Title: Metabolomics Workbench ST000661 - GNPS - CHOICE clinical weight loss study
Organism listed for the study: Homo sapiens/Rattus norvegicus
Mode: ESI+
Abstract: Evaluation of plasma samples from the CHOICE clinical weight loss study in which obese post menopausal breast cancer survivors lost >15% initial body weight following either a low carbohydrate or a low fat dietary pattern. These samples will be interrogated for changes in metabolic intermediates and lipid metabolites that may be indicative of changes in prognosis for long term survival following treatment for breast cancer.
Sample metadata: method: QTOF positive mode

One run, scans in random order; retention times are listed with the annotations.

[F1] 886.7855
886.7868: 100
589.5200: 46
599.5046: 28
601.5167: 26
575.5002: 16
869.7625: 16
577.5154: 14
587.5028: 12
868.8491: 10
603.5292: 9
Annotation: triacylglycerol; TG 53:4; C56H100O6; [M+NH4]+. Only the total of carbons and double bonds is known. Retention 621 s.
Assigned peaks: 587.5028 C38H67O4+ | 589.5200 C38H69O4+ | 599.5046 C39H67O4+ | 601.5167 C39H69O4+ | 869.7625 C56H101O6+ | 886.7868 C56H104NO6+ precursor

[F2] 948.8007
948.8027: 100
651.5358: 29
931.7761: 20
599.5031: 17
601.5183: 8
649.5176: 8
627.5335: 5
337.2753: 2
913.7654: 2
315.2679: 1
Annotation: [M+NH4]+ of TG 58:8, C61H102O6 (rule-based lipid annotation). Retention 612 s.
Assigned peaks: 315.2679 C22H35O+ | 337.2753 C21H37O3+ | 599.5031 C39H67O4+ | 601.5183 C39H69O4+ | 627.5335 C41H71O4+ | 649.5176 C43H69O4+ | 651.5358 C43H71O4+ | 913.7654 C61H101O5+ | 931.7761 C61H103O6+ | 948.8027 C61H106NO6+ precursor

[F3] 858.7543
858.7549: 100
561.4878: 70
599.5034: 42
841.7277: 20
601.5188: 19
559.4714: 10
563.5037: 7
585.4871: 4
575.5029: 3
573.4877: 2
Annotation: triacylglycerol; TG 51:4; C54H96O6; [M+NH4]+. Sum composition; the individual chains are not resolved. Retention 607 s.
Assigned peaks: 559.4714 C36H63O4+ | 561.4878 C36H65O4+ | 563.5037 C36H67O4+ | 575.5029 C37H67O4+ | 585.4871 C38H65O4+ | 599.5034 C39H67O4+ | 601.5188 C39H69O4+ | 841.7277 C54H97O6+ | 858.7549 C54H100NO6+ precursor

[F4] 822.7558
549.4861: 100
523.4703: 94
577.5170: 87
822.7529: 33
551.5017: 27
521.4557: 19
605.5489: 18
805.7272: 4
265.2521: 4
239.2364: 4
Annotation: Level 3: TG 48:1 | C51H96O6 | [M+NH4]+. Retention 618 s.
Assigned peaks: 265.2521 C18H33O+ | 521.4557 C33H61O4+ | 523.4703 C33H63O4+ | 549.4861 C35H65O4+ | 551.5017 C35H67O4+ | 577.5170 C37H69O4+ | 605.5489 C39H73O4+ | 805.7272 C51H97O6+ | 822.7529 C51H100NO6+ precursor

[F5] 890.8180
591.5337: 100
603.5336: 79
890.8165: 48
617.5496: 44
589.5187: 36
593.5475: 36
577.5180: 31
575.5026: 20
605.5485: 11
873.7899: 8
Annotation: [M+NH4]+ of TG 53:2, C56H104O6 (rule-based lipid annotation). Only the total of carbons and double bonds is known. Retention 641 s.
Assigned peaks: 575.5026 C37H67O4+ | 577.5180 C37H69O4+ | 589.5187 C38H69O4+ | 591.5337 C38H71O4+ | 603.5336 C39H71O4+ | 605.5485 C39H73O4+ | 617.5496 C40H73O4+ | 873.7899 C56H105O6+ | 890.8165 C56H108NO6+ precursor

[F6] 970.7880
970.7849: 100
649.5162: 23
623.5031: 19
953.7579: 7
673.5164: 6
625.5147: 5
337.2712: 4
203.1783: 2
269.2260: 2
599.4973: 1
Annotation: [M+NH4]+ of TG 60:11, C63H100O6 (rule-based lipid annotation). Sum composition; the individual chains are not resolved. Retention 602 s.
Assigned peaks: 269.2260 C20H29+ | 623.5031 C41H67O4+ | 649.5162 C43H69O4+ | 673.5164 C45H69O4+ | 953.7579 C63H101O6+ | 970.7849 C63H104NO6+ precursor

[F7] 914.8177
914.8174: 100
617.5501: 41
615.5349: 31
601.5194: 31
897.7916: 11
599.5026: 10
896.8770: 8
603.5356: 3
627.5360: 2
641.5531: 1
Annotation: Lipid: TG 55:4 (C58H104O6, [M+NH4]+). Retention 635 s.
Assigned peaks: 599.5026 C39H67O4+ | 601.5194 C39H69O4+ | 603.5356 C39H71O4+ | 615.5349 C40H71O4+ | 617.5501 C40H73O4+ | 627.5360 C41H71O4+ | 897.7916 C58H105O6+ | 914.8174 C58H108NO6+ precursor

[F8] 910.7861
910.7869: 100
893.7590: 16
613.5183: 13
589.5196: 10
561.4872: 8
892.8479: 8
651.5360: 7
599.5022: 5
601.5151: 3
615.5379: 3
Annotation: [M+NH4]+ of TG 55:6, C58H100O6 (rule-based lipid annotation). Retention 612 s.
Assigned peaks: 561.4872 C36H65O4+ | 589.5196 C38H69O4+ | 599.5022 C39H67O4+ | 613.5183 C40H69O4+ | 615.5379 C40H71O4+ | 651.5360 C43H71O4+ | 893.7590 C58H101O6+ | 910.7869 C58H104NO6+ precursor

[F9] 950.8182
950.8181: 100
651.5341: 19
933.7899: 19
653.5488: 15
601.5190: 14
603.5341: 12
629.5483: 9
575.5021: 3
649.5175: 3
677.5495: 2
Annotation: triacylglycerol; TG 58:7; C61H104O6; [M+NH4]+. Retention 625 s.
Assigned peaks: 575.5021 C37H67O4+ | 601.5190 C39H69O4+ | 603.5341 C39H71O4+ | 629.5483 C41H73O4+ | 649.5175 C43H69O4+ | 651.5341 C43H71O4+ | 653.5488 C43H73O4+ | 677.5495 C45H73O4+ | 933.7899 C61H105O6+ | 950.8181 C61H108NO6+ precursor

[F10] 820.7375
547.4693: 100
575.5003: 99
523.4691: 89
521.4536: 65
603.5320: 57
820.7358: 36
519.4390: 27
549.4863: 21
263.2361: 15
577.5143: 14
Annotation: Level 3: TG 48:2 | C51H94O6 | [M+NH4]+. Only the total of carbons and double bonds is known. Retention 606 s.
Assigned peaks: 263.2361 C18H31O+ | 519.4390 C33H59O4+ | 549.4863 C35H65O4+ | 603.5320 C39H71O4+ | 820.7358 C51H98NO6+ precursor

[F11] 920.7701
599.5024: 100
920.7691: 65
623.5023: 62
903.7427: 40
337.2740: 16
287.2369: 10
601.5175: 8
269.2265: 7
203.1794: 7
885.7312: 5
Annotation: triacylglycerol; TG 56:8; C59H98O6; [M+NH4]+. Retention 599 s.
Assigned peaks: 203.1794 C15H23+ | 269.2265 C20H29+ | 287.2369 C20H31O+ | 337.2740 C21H37O3+ | 599.5024 C39H67O4+ | 601.5175 C39H69O4+ | 623.5023 C41H67O4+ | 885.7312 C59H97O5+ | 903.7427 C59H99O6+ | 920.7691 C59H102NO6+ precursor

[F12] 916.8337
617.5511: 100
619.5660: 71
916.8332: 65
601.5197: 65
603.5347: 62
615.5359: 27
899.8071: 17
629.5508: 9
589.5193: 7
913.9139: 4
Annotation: Lipid: TG 55:3 (C58H106O6, [M+NH4]+). Sum composition; the individual chains are not resolved. Retention 645 s.
Assigned peaks: 589.5193 C38H69O4+ | 601.5197 C39H69O4+ | 603.5347 C39H71O4+ | 615.5359 C40H71O4+ | 617.5511 C40H73O4+ | 619.5660 C40H75O4+ | 629.5508 C41H73O4+ | 899.8071 C58H107O6+ | 916.8332 C58H110NO6+ precursor

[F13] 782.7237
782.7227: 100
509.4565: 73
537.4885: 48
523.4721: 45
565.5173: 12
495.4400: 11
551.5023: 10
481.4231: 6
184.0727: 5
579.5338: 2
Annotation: triacylglycerol; TG 45:0; C48H92O6; [M+NH4]+. Retention 608 s.
Assigned peaks: 481.4231 C30H57O4+ | 495.4400 C31H59O4+ | 509.4565 C32H61O4+ | 523.4721 C33H63O4+ | 537.4885 C34H65O4+ | 551.5023 C35H67O4+ | 565.5173 C36H69O4+ | 782.7227 C48H96NO6+ precursor

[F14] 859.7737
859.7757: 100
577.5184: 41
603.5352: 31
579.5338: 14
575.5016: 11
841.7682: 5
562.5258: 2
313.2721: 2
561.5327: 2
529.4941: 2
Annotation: C55H103O6+; most likely C55H102O6 as [M+H]+. No structure assigned. Class: Glycerolipids. Retention 636 s.
Assigned peaks: 575.5016 C37H67O4+ | 577.5184 C37H69O4+ | 579.5338 C37H71O4+ | 603.5352 C39H71O4+ | 841.7682 C55H101O5+ | 859.7757 C55H103O6+ precursor

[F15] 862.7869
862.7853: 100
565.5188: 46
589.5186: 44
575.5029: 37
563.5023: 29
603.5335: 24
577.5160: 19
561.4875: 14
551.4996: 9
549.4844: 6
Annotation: Level 3: TG 51:2 | C54H100O6 | [M+NH4]+. Sum composition; the individual chains are not resolved. Retention 631 s.
Assigned peaks: 561.4875 C36H65O4+ | 563.5023 C36H67O4+ | 565.5188 C36H69O4+ | 575.5029 C37H67O4+ | 589.5186 C38H69O4+ | 603.5335 C39H71O4+ | 862.7853 C54H104NO6+ precursor

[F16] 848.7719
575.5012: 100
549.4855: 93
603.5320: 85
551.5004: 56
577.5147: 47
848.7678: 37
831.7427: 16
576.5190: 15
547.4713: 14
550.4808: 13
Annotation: triacylglycerol; TG 50:2; C53H98O6; [M+NH4]+. Only the total of carbons and double bonds is known. Retention 619 s.
Assigned peaks: 547.4713 C35H63O4+ | 549.4855 C35H65O4+ | 550.4808 C34H64NO4+ | 575.5012 C37H67O4+ | 576.5190 C33H70NO6+ | 603.5320 C39H71O4+ | 831.7427 C53H99O6+ | 848.7678 C53H102NO6+ precursor

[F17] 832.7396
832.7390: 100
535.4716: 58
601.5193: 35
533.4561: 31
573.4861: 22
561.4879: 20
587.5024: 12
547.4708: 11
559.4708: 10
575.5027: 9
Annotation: [M+NH4]+ of TG 49:3, C52H94O6 (rule-based lipid annotation). Retention 601 s.
Assigned peaks: 533.4561 C34H61O4+ | 535.4716 C34H63O4+ | 547.4708 C35H63O4+ | 559.4708 C36H63O4+ | 561.4879 C36H65O4+ | 573.4861 C37H65O4+ | 575.5027 C37H67O4+ | 587.5024 C38H67O4+ | 601.5193 C39H69O4+ | 832.7390 C52H98NO6+ precursor

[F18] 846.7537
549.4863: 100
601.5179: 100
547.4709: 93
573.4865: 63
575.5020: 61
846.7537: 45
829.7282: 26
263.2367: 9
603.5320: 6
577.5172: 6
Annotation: triacylglycerol; TG 50:3; C53H96O6; [M+NH4]+. Sum composition; the individual chains are not resolved. Retention 609 s.
Assigned peaks: 263.2367 C18H31O+ | 547.4709 C35H63O4+ | 549.4863 C35H65O4+ | 573.4865 C37H65O4+ | 575.5020 C37H67O4+ | 577.5172 C37H69O4+ | 601.5179 C39H69O4+ | 603.5320 C39H71O4+ | 829.7282 C53H97O6+ | 846.7537 C53H100NO6+ precursor

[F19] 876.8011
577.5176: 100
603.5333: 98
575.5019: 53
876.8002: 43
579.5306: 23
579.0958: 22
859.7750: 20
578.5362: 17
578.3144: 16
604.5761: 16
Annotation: Level 3: TG 52:2 | C55H102O6 | [M+NH4]+. Retention 634 s.
Assigned peaks: 575.5019 C37H67O4+ | 577.5176 C37H69O4+ | 603.5333 C39H71O4+ | 859.7750 C55H103O6+ | 876.8002 C55H106NO6+ precursor

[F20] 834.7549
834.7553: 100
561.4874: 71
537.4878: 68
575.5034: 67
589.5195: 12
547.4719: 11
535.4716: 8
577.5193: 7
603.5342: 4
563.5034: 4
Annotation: triacylglycerol; TG 49:2; C52H96O6; [M+NH4]+. Only the total of carbons and double bonds is known. Retention 616 s.
Assigned peaks: 535.4716 C34H63O4+ | 537.4878 C34H65O4+ | 547.4719 C35H63O4+ | 561.4874 C36H65O4+ | 563.5034 C36H67O4+ | 575.5034 C37H67O4+ | 577.5193 C37H69O4+ | 589.5195 C38H69O4+ | 603.5342 C39H71O4+ | 834.7553 C52H100NO6+ precursor

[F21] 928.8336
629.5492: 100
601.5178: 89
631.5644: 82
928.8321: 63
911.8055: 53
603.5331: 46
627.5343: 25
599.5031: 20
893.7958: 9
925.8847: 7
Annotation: [M+NH4]+ of TG 56:4, C59H106O6 (rule-based lipid annotation). Retention 639 s.
Assigned peaks: 599.5031 C39H67O4+ | 601.5178 C39H69O4+ | 603.5331 C39H71O4+ | 627.5343 C41H71O4+ | 629.5492 C41H73O4+ | 631.5644 C41H75O4+ | 893.7958 C59H105O5+ | 911.8055 C59H107O6+ | 928.8321 C59H110NO6+ precursor

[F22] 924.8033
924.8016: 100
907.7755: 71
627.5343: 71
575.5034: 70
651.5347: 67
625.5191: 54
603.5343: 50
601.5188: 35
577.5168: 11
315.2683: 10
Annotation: Level 3: TG 56:6 | C59H102O6 | [M+NH4]+. Sum composition; the individual chains are not resolved. Retention 620 s.
Assigned peaks: 315.2683 C22H35O+ | 575.5034 C37H67O4+ | 577.5168 C37H69O4+ | 601.5188 C39H69O4+ | 603.5343 C39H71O4+ | 625.5191 C41H69O4+ | 627.5343 C41H71O4+ | 651.5347 C43H71O4+ | 907.7755 C59H103O6+ | 924.8016 C59H106NO6+ precursor

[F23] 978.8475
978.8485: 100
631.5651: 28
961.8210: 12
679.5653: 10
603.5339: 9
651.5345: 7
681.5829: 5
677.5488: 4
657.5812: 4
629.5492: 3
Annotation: Level 3: TG 60:7 | C63H108O6 | [M+NH4]+. Sum composition; the individual chains are not resolved. Retention 640 s.
Assigned peaks: 603.5339 C39H71O4+ | 629.5492 C41H73O4+ | 631.5651 C41H75O4+ | 651.5345 C43H71O4+ | 657.5812 C43H77O4+ | 677.5488 C45H73O4+ | 679.5653 C45H75O4+ | 681.5829 C45H77O4+ | 961.8210 C63H109O6+ | 978.8485 C63H112NO6+ precursor

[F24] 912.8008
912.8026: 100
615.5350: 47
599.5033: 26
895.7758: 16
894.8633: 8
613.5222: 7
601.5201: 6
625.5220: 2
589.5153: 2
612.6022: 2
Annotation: Lipid: TG 55:5 (C58H102O6, [M+NH4]+). Retention 622 s.
Assigned peaks: 599.5033 C39H67O4+ | 601.5201 C39H69O4+ | 613.5222 C40H69O4+ | 615.5350 C40H71O4+ | 625.5220 C41H69O4+ | 895.7758 C58H103O6+ | 912.8026 C58H106NO6+ precursor

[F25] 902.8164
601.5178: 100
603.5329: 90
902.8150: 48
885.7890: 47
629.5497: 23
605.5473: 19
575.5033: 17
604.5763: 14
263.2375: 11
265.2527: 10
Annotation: [M+NH4]+ of TG 54:3, C57H104O6 (rule-based lipid annotation). Only the total of carbons and double bonds is known. Retention 637 s.
Assigned peaks: 263.2375 C18H31O+ | 265.2527 C18H33O+ | 575.5033 C37H67O4+ | 601.5178 C39H69O4+ | 603.5329 C39H71O4+ | 629.5497 C41H73O4+ | 885.7890 C57H105O6+ | 902.8150 C57H108NO6+ precursor

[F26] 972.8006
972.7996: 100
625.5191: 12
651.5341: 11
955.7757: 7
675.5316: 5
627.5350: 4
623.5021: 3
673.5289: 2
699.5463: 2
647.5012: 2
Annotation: [M+NH4]+ of TG 60:10, C63H102O6 (rule-based lipid annotation). Sum composition; the individual chains are not resolved. Retention 610 s.
Assigned peaks: 623.5021 C41H67O4+ | 625.5191 C41H69O4+ | 627.5350 C41H71O4+ | 647.5012 C43H67O4+ | 651.5341 C43H71O4+ | 673.5289 C41H71NO6+• | 699.5463 C43H73NO6+• | 955.7757 C63H103O6+ | 972.7996 C63H106NO6+ precursor

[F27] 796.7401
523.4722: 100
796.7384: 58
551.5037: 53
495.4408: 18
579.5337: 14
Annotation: triacylglycerol; TG 46:0; C49H94O6; [M+NH4]+. Retention 618 s.
Assigned peaks: 495.4408 C31H59O4+ | 523.4722 C33H63O4+ | 551.5037 C35H67O4+ | 579.5337 C37H71O4+ | 796.7384 C49H98NO6+ precursor

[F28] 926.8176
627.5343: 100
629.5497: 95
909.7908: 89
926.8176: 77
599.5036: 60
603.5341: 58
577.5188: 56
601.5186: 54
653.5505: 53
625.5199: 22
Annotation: Level 3: TG 56:5 | C59H104O6 | [M+NH4]+. Only the total of carbons and double bonds is known. Retention 629 s.
Assigned peaks: 577.5188 C37H69O4+ | 599.5036 C39H67O4+ | 601.5186 C39H69O4+ | 603.5341 C39H71O4+ | 625.5199 C41H69O4+ | 627.5343 C41H71O4+ | 629.5497 C41H73O4+ | 653.5505 C43H73O4+ | 909.7908 C59H105O6+ | 926.8176 C59H108NO6+ precursor

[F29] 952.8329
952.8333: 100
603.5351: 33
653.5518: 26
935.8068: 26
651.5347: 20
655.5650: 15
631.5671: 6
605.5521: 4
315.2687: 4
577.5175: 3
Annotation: Level 3: TG 58:6 | C61H106O6 | [M+NH4]+. Retention 635 s.
Assigned peaks: 315.2687 C22H35O+ | 577.5175 C37H69O4+ | 603.5351 C39H71O4+ | 605.5521 C39H73O4+ | 631.5671 C41H75O4+ | 651.5347 C43H71O4+ | 653.5518 C43H73O4+ | 655.5650 C43H75O4+ | 935.8068 C61H107O6+ | 952.8333 C61H110NO6+ precursor

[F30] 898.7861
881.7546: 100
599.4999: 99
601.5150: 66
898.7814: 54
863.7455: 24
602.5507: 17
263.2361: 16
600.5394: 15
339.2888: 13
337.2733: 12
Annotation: Level 3: TG 54:5 | C57H100O6 | [M+NH4]+. Retention 614 s.
Assigned peaks: 263.2361 C18H31O+ | 337.2733 C21H37O3+ | 339.2888 C21H39O3+ | 602.5507 C39H72NO3+ | 863.7455 C57H99O5+ | 898.7814 C57H104NO6+ precursor

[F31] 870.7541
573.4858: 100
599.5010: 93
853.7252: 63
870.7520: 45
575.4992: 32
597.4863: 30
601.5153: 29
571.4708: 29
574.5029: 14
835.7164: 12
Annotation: triacylglycerol; TG 52:5; C55H96O6; [M+NH4]+. Sum composition; the individual chains are not resolved. Retention 599 s.
Assigned peaks: 571.4708 C37H63O4+ | 573.4858 C37H65O4+ | 574.5029 C33H68NO6+ | 597.4863 C39H65O4+ | 599.5010 C39H67O4+ | 835.7164 C55H95O5+ | 853.7252 C55H97O6+ | 870.7520 C55H100NO6+ precursor

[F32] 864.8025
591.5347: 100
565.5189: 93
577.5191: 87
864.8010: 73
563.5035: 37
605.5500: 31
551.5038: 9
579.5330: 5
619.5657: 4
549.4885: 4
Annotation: Level 3: TG 51:1 | C54H102O6 | [M+NH4]+. Only the total of carbons and double bonds is known. Retention 641 s.
Assigned peaks: 549.4885 C35H65O4+ | 551.5038 C35H67O4+ | 563.5035 C36H67O4+ | 565.5189 C36H69O4+ | 577.5191 C37H69O4+ | 579.5330 C37H71O4+ | 591.5347 C38H71O4+ | 605.5500 C39H73O4+ | 619.5657 C40H75O4+ | 864.8010 C54H106NO6+ precursor

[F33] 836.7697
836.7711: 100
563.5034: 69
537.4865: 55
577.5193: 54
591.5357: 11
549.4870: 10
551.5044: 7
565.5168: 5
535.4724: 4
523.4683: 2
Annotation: [M+NH4]+ of TG 49:1, C52H98O6 (rule-based lipid annotation). Only the total of carbons and double bonds is known. Retention 628 s.
Assigned peaks: 535.4724 C34H63O4+ | 537.4865 C34H65O4+ | 549.4870 C35H65O4+ | 551.5044 C35H67O4+ | 563.5034 C36H67O4+ | 565.5168 C36H69O4+ | 577.5193 C37H69O4+ | 591.5357 C38H71O4+ | 836.7711 C52H102NO6+ precursor

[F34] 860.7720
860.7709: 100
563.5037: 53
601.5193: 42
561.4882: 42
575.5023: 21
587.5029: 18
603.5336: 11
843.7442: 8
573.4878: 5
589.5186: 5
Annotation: triacylglycerol; TG 51:3; C54H98O6; [M+NH4]+. Sum composition; the individual chains are not resolved. Retention 619 s.
Assigned peaks: 561.4882 C36H65O4+ | 563.5037 C36H67O4+ | 573.4878 C37H65O4+ | 575.5023 C37H67O4+ | 587.5029 C38H67O4+ | 589.5186 C38H69O4+ | 601.5193 C39H69O4+ | 603.5336 C39H71O4+ | 843.7442 C54H99O6+ | 860.7709 C54H102NO6+ precursor

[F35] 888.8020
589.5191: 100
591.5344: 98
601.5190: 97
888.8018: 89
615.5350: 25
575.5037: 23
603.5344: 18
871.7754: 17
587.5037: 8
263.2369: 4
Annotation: Lipid: TG 53:3 (C56H102O6, [M+NH4]+). Retention 632 s.
Assigned peaks: 263.2369 C18H31O+ | 575.5037 C37H67O4+ | 587.5037 C38H67O4+ | 589.5191 C38H69O4+ | 591.5344 C38H71O4+ | 601.5190 C39H69O4+ | 603.5344 C39H71O4+ | 615.5350 C40H71O4+ | 871.7754 C56H103O6+ | 888.8018 C56H106NO6+ precursor

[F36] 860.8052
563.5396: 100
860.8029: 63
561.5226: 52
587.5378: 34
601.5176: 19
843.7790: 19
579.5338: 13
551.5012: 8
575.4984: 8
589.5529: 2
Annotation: C55H106NO5+; most likely C55H102O5 as [M+NH4]+. No structure assigned. Class: Glycerolipids. Retention 647 s.
Assigned peaks: 551.5012 C35H67O4+ | 561.5226 C37H69O3+ | 563.5396 C37H71O3+ | 579.5338 C37H71O4+ | 587.5378 C39H71O3+ | 843.7790 C55H103O5+ | 860.8029 C55H106NO5+ precursor

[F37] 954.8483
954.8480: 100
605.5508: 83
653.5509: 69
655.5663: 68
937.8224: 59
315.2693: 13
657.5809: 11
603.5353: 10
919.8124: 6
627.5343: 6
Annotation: triacylglycerol; TG 58:5; C61H108O6; [M+NH4]+. Retention 645 s.
Assigned peaks: 315.2693 C22H35O+ | 603.5353 C39H71O4+ | 605.5508 C39H73O4+ | 627.5343 C41H71O4+ | 653.5509 C43H73O4+ | 655.5663 C43H75O4+ | 657.5809 C43H77O4+ | 919.8124 C61H107O5+ | 937.8224 C61H109O6+ | 954.8480 C61H112NO6+ precursor
